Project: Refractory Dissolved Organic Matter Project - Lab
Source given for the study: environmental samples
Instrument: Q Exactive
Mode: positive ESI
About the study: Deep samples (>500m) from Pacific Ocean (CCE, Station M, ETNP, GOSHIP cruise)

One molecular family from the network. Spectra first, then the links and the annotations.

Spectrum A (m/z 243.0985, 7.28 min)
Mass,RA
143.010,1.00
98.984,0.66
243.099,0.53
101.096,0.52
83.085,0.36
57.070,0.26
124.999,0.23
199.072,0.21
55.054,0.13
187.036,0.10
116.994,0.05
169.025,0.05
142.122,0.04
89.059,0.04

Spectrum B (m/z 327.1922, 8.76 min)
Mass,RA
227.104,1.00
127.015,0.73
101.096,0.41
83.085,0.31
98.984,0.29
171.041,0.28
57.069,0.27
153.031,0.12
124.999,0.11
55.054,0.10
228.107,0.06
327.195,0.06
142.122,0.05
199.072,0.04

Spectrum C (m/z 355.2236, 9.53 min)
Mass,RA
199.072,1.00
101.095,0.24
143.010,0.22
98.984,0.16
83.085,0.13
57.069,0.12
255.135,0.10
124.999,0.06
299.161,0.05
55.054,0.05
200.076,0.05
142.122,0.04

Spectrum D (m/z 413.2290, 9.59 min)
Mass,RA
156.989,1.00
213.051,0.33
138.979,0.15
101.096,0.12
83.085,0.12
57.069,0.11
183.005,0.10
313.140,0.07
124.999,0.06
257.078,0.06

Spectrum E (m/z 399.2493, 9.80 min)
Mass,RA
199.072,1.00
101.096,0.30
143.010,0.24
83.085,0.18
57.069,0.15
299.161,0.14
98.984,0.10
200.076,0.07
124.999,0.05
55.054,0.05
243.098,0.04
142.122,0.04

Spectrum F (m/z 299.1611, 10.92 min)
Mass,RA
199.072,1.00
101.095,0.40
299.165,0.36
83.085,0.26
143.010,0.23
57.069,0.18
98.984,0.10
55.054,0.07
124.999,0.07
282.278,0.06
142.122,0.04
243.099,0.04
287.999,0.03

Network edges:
E vs C: delta m/z 44.026, +C2H4O
E vs F: delta m/z 100.088, +C6H12O
E vs B: delta m/z 72.057, +C4H8O
D vs E: delta m/z 13.980, +O -H2
C vs A: delta m/z 112.125, +C8H16

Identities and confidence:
E: Neutral formula C18H39O7P ([M+H]+); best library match Tri(butoxyethyl)phosphate, SMILES CCCCOCCOP(=O)(OCCOCCCC)OCCOCCCC.
C: Ion C16H36O6P+, likely [M+H]+ of C16H35O6P; structure open. Likely class: Organic phosphoric acids and derivatives.
F: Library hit: Bis(2-butoxyethyl) hydrogen phosphate; C12H27O6P; [M+H]+; C(C)CCOCCOP(=O)(O)OCCOCCCC.
B: Level 3: related to the [M+H]+ ion of Bis(2-butoxyethyl) hydrogen phosphate, CCCCOCCOP(=O)(O)OCCOCCCC, with +C2H4 (+28.0313 Da). That gives C14H31O6P ([M+H]+). The link is tentative.
D: Ion C18H38O8P+, likely [M+H]+ of C18H37O8P; structure open.
A: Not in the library, but it fragments like Bis(2-butoxyethyl) hydrogen phosphate (CCCCOCCOP(=O)(O)OCCOCCCC) offset by -56.0626 = -C4H8. Ion C8H20O6P+, neutral C8H19O6P. The scaffold is a hypothesis.
